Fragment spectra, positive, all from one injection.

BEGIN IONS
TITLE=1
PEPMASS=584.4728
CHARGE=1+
81.070 81 C6H9+
83.086 81 C6H11+
85.102 169 C6H13+
87.045 47 C4H7O2+
89.060 999 C4H9O2+
90.056 81
97.102 72 C7H13+
117.091 50 C6H13O2+
133.086 510
177.112 119
221.141 56
263.098 54
285.279 89 C18H37O2+
567.446 98
END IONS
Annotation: The ion is C30H66NO9+. Class: Organooxygen compounds. (p = 1.00). RT = 11.3 min

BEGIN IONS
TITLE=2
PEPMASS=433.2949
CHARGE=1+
81.070 157 C6H9+
83.050 220 C5H7O+
93.070 155 C7H9+
95.086 149 C7H11+
97.065 179 C6H9O+
105.070 134 C8H9+
107.086 155 C8H11+
119.086 139 C9H11+
121.101 140
125.060 178 C7H9O2+
133.101 152
135.117 122 C10H15+
143.070 999 C7H11O3+
175.148 122 C13H19+
END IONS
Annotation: The ion is C26H41O5+. (p = 1.00). RT = 10.8 min

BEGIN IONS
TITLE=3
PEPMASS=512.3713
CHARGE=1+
81.070 13
86.097 104 C5H12N+
89.060 13
95.086 18
104.107 999 C5H14NO+
107.086 12
109.101 14
125.000 61 C2H6O4P+
151.076 15
169.086 30
181.026 13
184.073 138 C5H15NO4P+
349.296 14
512.372 205 C25H55NO7P+ (precursor)
END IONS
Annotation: The ion is C25H55NO7P+. Class: Glycerophospholipids. (p = 0.96). RT = 10.2 min

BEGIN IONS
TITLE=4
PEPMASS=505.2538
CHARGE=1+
81.070 44 C6H9+
83.086 89 C6H11+
95.086 43 C7H11+
97.102 77 C7H13+
107.086 39
176.992 461 C3H7NaO5P+
195.003 992 C3H9NaO6P+
269.039 39
311.258 431
351.250 44
413.207 217 C19H35NaO6P+
431.216 51
487.243 124
505.253 999 C22H43NaO9P+ (precursor)
END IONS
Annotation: Lipid LPG 16:1 (C22H43O9P, [M+Na]+); chains and positions are not fixed. (p = 0.97). RT = 10.6 min

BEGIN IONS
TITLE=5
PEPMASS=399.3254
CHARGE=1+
81.070 139 C6H9+
95.086 115 C7H11+
97.065 904 C6H9O+
107.086 96 C8H11+
109.065 999 C7H9O+
109.102 144 C8H13+
121.102 115
123.081 93 C8H11O+
127.112 90 C8H15O+
133.101 90
145.101 71 C11H13+
363.304 71
381.316 248 C27H41O+
399.326 906 C27H43O2+ (precursor)
END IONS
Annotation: Likely formula C27H42O2 ([M+H]+, ion C27H43O2+). Class: Steroids and steroid derivatives. (p = 0.93). RT = 11.4 min.
Structure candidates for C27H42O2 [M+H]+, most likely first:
- 0.13 3-oxocholest-4-en-26-al, CC(C=O)CCCC(C)C1CCC2C3CCC4=CC(=O)CCC4(C)C3CCC12C
- 0.07 Cholest-4-ene-3,24-dione, CC(C)C(=O)CCC(C)C1CCC2C3CCC4=CC(=O)CCC4(C)C3CCC12C
- 0.04 C=CC(C)(C)C(O)C(C)C1CCC2C3CCC4=CC(=O)CCC4(C)C3CCC12C
- 0.04 C=CC(C)CC(O)C(C)C1CCC2C3CCC4=CC(=O)CCC4(C)C3CCC12C
- 0.72 something else

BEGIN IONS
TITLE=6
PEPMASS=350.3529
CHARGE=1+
75.092 123 C3H11N2+
81.071 449 C6H9+
84.081 77 C5H10N+
95.086 154 C7H11+
112.112 308 C7H14N+
126.128 250 C8H16N+
129.139 97 C7H17N2+
143.154 242 C8H19N2+
194.190 50 C13H24N+
197.201 68 C12H25N2+
214.228 168 C12H28N3+
265.264 50 C17H33N2+
279.280 271 C18H35N2+
350.353 999 C22H44N3+ (precursor)
END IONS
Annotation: The ion is C22H44N3+. Class: Organonitrogen compounds. (p = 0.99). RT = 13.1 min

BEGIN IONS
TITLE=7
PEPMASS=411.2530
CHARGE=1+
89.060 611
121.101 254
133.086 255
133.101 236
143.086 174 C11H11+
145.101 273 C11H13+
161.096 184 C11H13O+
171.117 232 C13H15+
173.133 999 C13H17+
189.127 301 C13H17O+
191.143 287 C13H19O+
221.117 659 C13H17O3+
247.132 276
411.253 306 C26H35O4+ (precursor)
END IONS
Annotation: The ion is C26H35O4+. (p = 0.94). RT = 10.6 min

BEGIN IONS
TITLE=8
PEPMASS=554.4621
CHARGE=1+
83.086 55 C6H11+
85.102 178 C6H13+
89.060 999
97.102 54 C7H13+
117.091 57 C6H13O2+
133.086 673
177.112 199
283.177 50 C12H27O7+
299.294 78
327.202 103 C14H31O8+
343.322 49
429.321 67
474.348 416
537.438 141 C29H61O8+
END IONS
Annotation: Likely formula C29H60O8 ([M+NH4]+, ion C29H64NO8+). Class: Organooxygen compounds. (p = 0.95). RT = 11.5 min.
Structure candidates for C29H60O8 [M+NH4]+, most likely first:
- 0.48 CCCCCCCCCCCCCCCOCCOCCOCCOCCOCCOCCOCCO
- 0.52 something else

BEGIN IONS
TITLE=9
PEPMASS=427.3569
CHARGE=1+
81.070 458 C6H9+
95.086 359 C7H11+
97.065 999 C6H9O+
107.086 134 C8H11+
109.065 775 C7H9O+
109.102 464 C8H13+
121.102 137
123.080 124 C8H11O+
123.117 125 C9H15+
135.117 110 C10H15+
137.132 175 C10H17+
147.117 115 C11H15+
163.148 108 C12H19+
427.357 795 C29H47O2+ (precursor)
END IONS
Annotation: Likely formula C29H46O2 ([M+H]+, ion C29H47O2+). Class: Steroids and steroid derivatives. (p = 0.98). RT = 11.7 min.
Structure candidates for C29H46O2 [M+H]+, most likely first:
- 0.07 CCC(C=CC(C)C1CCC2C3CCC4=CC(=O)CCC4(C)C3CCC12C)C(C)CO
- 0.04 C=CC(O)(CCC(C)C1CCC2C3CCC4=CC(=O)CCC4(C)C3CCC12C)C(C)C
- 0.89 something else

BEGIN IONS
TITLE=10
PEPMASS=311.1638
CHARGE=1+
81.070 41 C6H9+
93.071 40 C7H9+
95.086 70 C7H11+
109.065 32
109.102 40 C8H13+
121.101 39
131.085 29
135.044 577 C8H7O2+ methylenedioxybenzyl or methoxybenzoyl
161.096 935 C11H13O+ (*C(=O)c1ccc(C(C)(C)C)cc1)
177.054 99 C10H9O3+ (*C(=O)CC(=O)c1ccc(OC)cc1)
203.107 42 C13H15O2+ (*C(=O)CC(=O)c1ccc(C(C)(C)C)cc1)
209.117 27
255.103 42 C16H15O3+ (*c1ccc(C(=O)CC(=O)c2ccc(OC)cc2)cc1)
311.165 999 C20H23O3+ (precursor)
END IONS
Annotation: Best structure, with high confidence: Avobenzone, COc1ccc(C(=O)CC(=O)c2ccc(C(C)(C)C)cc2)cc1 (C20H22O3, [M+H]+). Class: Linear 1,3-diarylpropanoids. (p = 0.94). RT = 11.0 min.
Structure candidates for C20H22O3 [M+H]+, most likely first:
- 0.94 Avobenzone, COc1ccc(C(=O)CC(=O)c2ccc(C(C)(C)C)cc2)cc1
- 0.06 something else

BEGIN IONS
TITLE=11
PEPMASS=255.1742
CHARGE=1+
79.055 76 C6H7+
91.055 57 C7H7+
93.070 69 C7H9+
107.086 192 C8H11+
109.065 134 C7H9O+
117.070 102 C9H9+
133.101 68
135.081 999 C9H11O+
171.117 71 C13H15+
173.133 77 C13H17+
196.125 87
211.148 326 C16H19+
213.164 56 C16H21+
255.174 259 C18H23O+ (precursor)
END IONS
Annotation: The ion is C18H23O+. (p = 0.99). RT = 10.7 min

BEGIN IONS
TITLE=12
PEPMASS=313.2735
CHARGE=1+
81.071 199 C6H9+
83.086 127 C6H11+
85.102 191 C6H13+
91.055 80 C7H7+
95.086 316 C7H11+
97.102 81 C7H13+
109.102 152 C8H13+
119.086 44 C9H11+
121.101 45
123.117 83 C9H15+
133.101 218
185.132 52
257.248 61 C16H33O2+
313.274 999 C19H37O3+ (precursor)
END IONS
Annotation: The ion is C19H37O3+. (p = 1.00). RT = 10.6 min

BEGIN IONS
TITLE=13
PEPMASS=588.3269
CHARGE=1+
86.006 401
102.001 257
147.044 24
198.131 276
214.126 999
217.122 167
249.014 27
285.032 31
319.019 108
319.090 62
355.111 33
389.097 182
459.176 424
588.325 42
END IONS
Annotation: Not annotated. RT = 11.8 min

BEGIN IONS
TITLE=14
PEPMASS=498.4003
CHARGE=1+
81.070 137 C6H9+
85.102 220 C6H13+
89.060 999 C4H9O2+
95.050 136 C6H7O+
95.086 152 C7H11+
102.055 498
105.070 125 C8H9+
107.086 169 C8H11+
109.102 129 C8H13+
119.086 155 C9H11+
121.102 130
133.086 498
133.102 152
177.113 159 C8H17O4+
END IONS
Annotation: The ion is C25H56NO8+. Class: Organooxygen compounds. (p = 1.00). RT = 10.6 min

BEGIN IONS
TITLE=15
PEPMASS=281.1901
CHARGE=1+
105.070 169 C8H9+
119.086 264 C9H11+
133.101 478
143.086 263 C11H11+
156.093 197 C12H12+•
157.101 192 C12H13+
161.096 144 C11H13O+
171.117 574 C13H15+
197.133 171 C15H17+
207.117 160 C16H15+
221.132 132 C17H17+
225.127 729 C16H17O+
263.180 170 C20H23+
281.190 999 C20H25O+ (precursor)
END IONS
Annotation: The ion is C20H25O+. (p = 1.00). RT = 10.7 min

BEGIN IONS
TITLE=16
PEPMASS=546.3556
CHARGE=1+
81.070 11
86.097 192 C5H12N+
93.070 11
104.107 823 C5H14NO+
125.000 83 C2H6O4P+
184.073 999 C5H15NO4P+
236.149 15
258.110 13
528.345 69 C28H51NO6P+
546.356 157 C28H53NO7P+ (precursor)
END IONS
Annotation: Level 3: LPC 20:3 | C28H52NO7P | [M+H]+. RT = 10.2 min

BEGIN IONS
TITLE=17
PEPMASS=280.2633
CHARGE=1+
81.071 851 C6H9+
83.086 409 C6H11+
95.086 999 C7H11+
97.102 294 C7H13+
107.086 226 C8H11+
109.102 635 C8H13+
119.086 261 C9H11+
121.101 305
123.117 332 C9H15+
133.101 378
147.117 246 C11H15+
245.227 579 C18H29+
263.237 496 C18H31O+
280.263 485 C18H34NO+ (precursor)
END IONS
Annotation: The ion is C18H34NO+. (p = 0.99). RT = 10.8 min

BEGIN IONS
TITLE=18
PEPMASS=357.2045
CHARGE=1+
91.055 75 C7H7+
93.070 47 C7H9+
95.050 60 C6H7O+
105.070 57 C8H9+
119.086 69 C9H11+
121.101 148
131.086 71 C10H11+
149.096 709 C10H13O+
173.096 65 C12H13O+
175.075 296 C11H11O2+
215.143 999 C15H19O+
297.185 313 C20H25O2+
339.345 43
357.204 280 C22H29O4+ (precursor)
END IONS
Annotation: The ion is C22H29O4+. Class: Prenol lipids. (p = 0.99). RT = 10.6 min

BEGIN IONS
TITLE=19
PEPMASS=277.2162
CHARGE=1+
79.055 135 C6H7+
81.070 341 C6H9+
93.071 285 C7H9+
95.086 318 C7H11+
107.086 242 C8H11+
109.102 248 C8H13+
119.086 160 C9H11+
121.101 366
133.101 171
135.117 293 C10H15+
149.132 234 C11H17+
163.148 167 C12H19+
203.144 192 C14H19O+
277.216 999 C18H29O2+ (precursor)
END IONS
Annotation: The ion is C18H29O2+. (p = 1.00). RT = 10.7 min

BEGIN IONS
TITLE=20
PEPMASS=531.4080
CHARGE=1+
77.006 51 C2H5OS+
83.086 25
85.102 108 C6H13+
89.006 15
97.102 82 C7H13+
105.001 999 C3H5O2S+
107.086 18
109.102 13
111.117 64 C8H15+
123.011 33
123.118 11
159.011 15
273.187 23
345.210 73 C18H33O4S+
END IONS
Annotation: Likely formula C30H58O5S ([M+H]+, ion C30H59O5S+). Class: Carboxylic acids and derivatives. (p = 0.97). RT = 11.1 min.
Structure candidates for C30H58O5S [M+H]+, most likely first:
- 0.44 Didodecyl 3,3'-sulphinylbispropionate, CCCCCCCCCCCCOC(=O)CC[S+]([O-])CCC(=O)OCCCCCCCCCCCC
- 0.04 CCCCCCCCCCCCOC(=O)CCSCCC(=O)OCCCCCCC(O)CCCCC
- 0.03 CCCCCCCCCCCCOC(=O)CCSCC(O)C(=O)OCCCCCCCCCCCC
- 0.03 CCCCCCCCCCCCOC(=O)CCSCCC(=O)OCCCCCCCCCCCCO (in silico)
- 0.46 something else

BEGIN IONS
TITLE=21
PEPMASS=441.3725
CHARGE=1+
81.071 554 C6H9+
83.086 406 C6H11+
95.086 601 C7H11+
97.065 999 C6H9O+
97.102 319 C7H13+
109.065 757 C7H9O+
109.102 418 C8H13+
123.117 190 C9H15+
147.117 195 C11H15+
161.133 186 C12H17+
253.196 353 C19H25+
257.190 349 C18H25O+
271.206 845 C19H27O+
409.346 317
END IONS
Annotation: The ion is C30H49O2+. Class: Steroids and steroid derivatives. (p = 0.99). RT = 12.8 min

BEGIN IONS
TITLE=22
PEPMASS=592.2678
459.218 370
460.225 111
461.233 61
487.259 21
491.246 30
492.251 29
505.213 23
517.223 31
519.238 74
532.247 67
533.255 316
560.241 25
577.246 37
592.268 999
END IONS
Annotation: No annotation. RT = 11.3 min

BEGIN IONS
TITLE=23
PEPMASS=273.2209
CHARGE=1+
93.070 52 C7H9+
95.086 195 C7H11+
107.086 66 C8H11+
119.086 58 C9H11+
121.065 111 C8H9O+
140.186 58
146.819 51
177.163 47
195.840 52
203.145 49
213.165 59 C16H21+
214.899 62
255.211 98 C19H27+
273.221 999 C19H29O+ (precursor)
END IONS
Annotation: The ion is C19H29O+. (p = 0.96). RT = 11.2 min

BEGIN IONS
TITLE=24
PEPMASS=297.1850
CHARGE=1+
81.071 62 C6H9+
93.071 73 C7H9+
95.086 84 C7H11+
105.070 89 C8H9+
109.065 81 C7H9O+
109.102 64 C8H13+
119.086 96 C9H11+
121.101 252
123.117 72 C9H15+
149.096 999 C10H13O+
173.097 81 C12H13O+
175.076 71 C11H11O2+
215.143 484 C15H19O+
297.186 320 C20H25O2+ (precursor)
END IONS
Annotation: The ion is C20H25O2+. (p = 1.00). RT = 10.9 min

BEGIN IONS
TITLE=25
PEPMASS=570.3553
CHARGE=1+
81.071 44 C6H9+
86.097 214 C5H12N+
93.070 30
95.086 27
100.076 22
104.107 801 C5H14NO+
105.070 20
107.086 21
119.086 23
125.000 94 C2H6O4P+
145.101 20
184.073 999 C5H15NO4P+
552.347 68 C30H51NO6P+
570.353 129 C30H53NO7P+ (precursor)
END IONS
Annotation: Level 3: LPC 22:5 | C30H52NO7P | [M+H]+. RT = 10.3 min

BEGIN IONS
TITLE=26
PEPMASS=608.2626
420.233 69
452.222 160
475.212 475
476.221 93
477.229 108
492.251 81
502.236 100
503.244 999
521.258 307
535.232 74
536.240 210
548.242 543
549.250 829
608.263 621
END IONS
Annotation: Unknown. RT = 11.2 min

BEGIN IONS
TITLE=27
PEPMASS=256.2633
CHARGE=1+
85.102 999 C6H13+
89.060 106
133.086 66
156.036 50
239.150 75
256.263 754 C16H34NO+ (precursor)
END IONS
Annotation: The ion is C16H34NO+. (p = 0.99). RT = 10.9 min

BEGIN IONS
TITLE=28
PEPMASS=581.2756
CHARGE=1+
420.231 41
449.233 68 C28H33O5+
476.220 175 C27H30N3O5+
477.269 140 C33H35NO2+•
503.245 95 C32H31N4O2+
505.260 72 C32H33N4O2+
509.290 43
521.257 69 C32H33N4O3+
531.239 37
537.290 48
549.250 999 C33H33N4O4+
550.257 50
553.281 83 C33H37N4O4+
581.276 983 C34H37N4O5+ (precursor)
END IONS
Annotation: Likely formula C34H36N4O5 ([M+H]+, ion C34H37N4O5+). Class: Tetrapyrroles and derivatives. (p = 0.96). RT = 11.4 min.
Structure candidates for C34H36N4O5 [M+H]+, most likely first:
- 0.33 C=CC1=C(C)c2cc3nc(c4c5[nH]c(cc6[nH]c(cc1n2)C(C)C6CC)c(C)c5C(=O)OC4=O)C(CCC(=O)OC)C3C
- 0.67 something else

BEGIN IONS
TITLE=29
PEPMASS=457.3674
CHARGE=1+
83.086 35 C6H11+
95.086 38 C7H11+
97.102 32 C7H13+
107.086 39 C8H11+
173.097 59 C12H13O+
173.133 34 C13H17+
201.127 116 C14H17O+
215.143 92 C15H19O+
233.154 38 C15H21O2+
299.201 38 C20H27O2+
313.253 68
327.232 160 C22H31O2+
439.359 75 C30H47O2+
457.368 999 C30H49O3+ (precursor)
END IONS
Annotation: The ion is C30H49O3+. (p = 1.00). RT = 11.0 min

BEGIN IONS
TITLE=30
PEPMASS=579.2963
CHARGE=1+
121.102 49
149.096 146 C10H13O+
215.144 51 C15H19O+
282.279 66
407.226 111 C29H29NO+•
421.239 125
422.249 84 C30H32NO+
476.223 43 C32H30NO3+
477.231 111
504.257 44
508.287 51 C34H38NO3+
521.254 41
564.274 875 C34H36N4O4+•
579.297 999 C35H39N4O4+ (precursor)
END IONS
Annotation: Likely formula C35H38N4O4 ([M+H]+, ion C35H39N4O4+). Class: Tetrapyrroles and derivatives. (p = 0.92). RT = 12.3 min.
Structure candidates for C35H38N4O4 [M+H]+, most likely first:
- 0.12 CCC1=C(C)C2=NC1=CC1=C(C)C3=C(O)CC(=C4NC(=C(C)C5=NC(=C2)C(C(C)=O)=C5C)C(C)C4CCC(=O)OC)C3=N1
- 0.06 CCC(O)=C1C2=NC(=C1C)C=C1NC(=C3CC(=O)C4=C(C)C(=CC5=NC(=C2)C(C)=C5CC)N=C34)C(CCC(=O)OC)C1C
- 0.82 something else

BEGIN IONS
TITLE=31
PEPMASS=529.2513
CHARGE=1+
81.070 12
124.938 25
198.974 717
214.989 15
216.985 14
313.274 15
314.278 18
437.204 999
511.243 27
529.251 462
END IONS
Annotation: No annotation. RT = 13.1 min

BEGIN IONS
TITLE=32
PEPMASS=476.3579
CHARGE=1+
81.070 123 C6H9+
83.086 123 C6H11+
95.086 191 C7H11+
107.086 126 C8H11+
109.102 174 C8H13+
117.055 999 C5H9O3+
119.086 94 C9H11+
121.101 118
123.117 105 C9H15+
135.117 135 C10H15+
265.254 119 C18H33O+
339.290 390 C21H39O3+
381.300 721 C23H41O4+
441.324 104 C25H45O6+
END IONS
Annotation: Likely formula C25H46O7 ([M+NH4]+, ion C25H50NO7+). (p = 0.95). RT = 11.1 min.
Structure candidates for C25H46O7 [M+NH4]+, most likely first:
- 0.09 CCCCCCCCCCCCCCCC(CC(=O)OC(CO)COC(C)=O)OC(C)=O
- 0.91 something else

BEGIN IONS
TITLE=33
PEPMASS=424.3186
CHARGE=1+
81.070 31
85.102 93 C6H13+
93.070 22
95.086 21
107.086 24
108.021 32
109.005 65 C2H6O3P+
126.032 132 C2H9NO3P+
133.101 25
137.000 38
164.047 157 C5H11NO3P+
165.031 51 C5H10O4P+
182.058 149 C5H13NO4P+
406.308 999 C21H45NO4P+
END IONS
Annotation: Likely formula C21H46NO5P ([M+H]+, ion C21H47NO5P+). (p = 0.97). RT = 10.3 min.
Structure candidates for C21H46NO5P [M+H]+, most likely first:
- 0.17 CCCCCCCCCCCCCCCCOCC(O)COP(=O)(O)CCN (in silico)
- 0.83 something else

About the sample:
Source given for the study: environmental samples
Acquired on: Q Exactive
Study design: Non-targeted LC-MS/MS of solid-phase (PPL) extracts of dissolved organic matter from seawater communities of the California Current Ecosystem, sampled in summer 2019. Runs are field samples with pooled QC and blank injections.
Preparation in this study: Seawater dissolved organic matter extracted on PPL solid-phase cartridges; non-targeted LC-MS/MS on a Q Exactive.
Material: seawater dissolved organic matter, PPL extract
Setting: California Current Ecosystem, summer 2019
Extract: PPL solid-phase extraction
Study: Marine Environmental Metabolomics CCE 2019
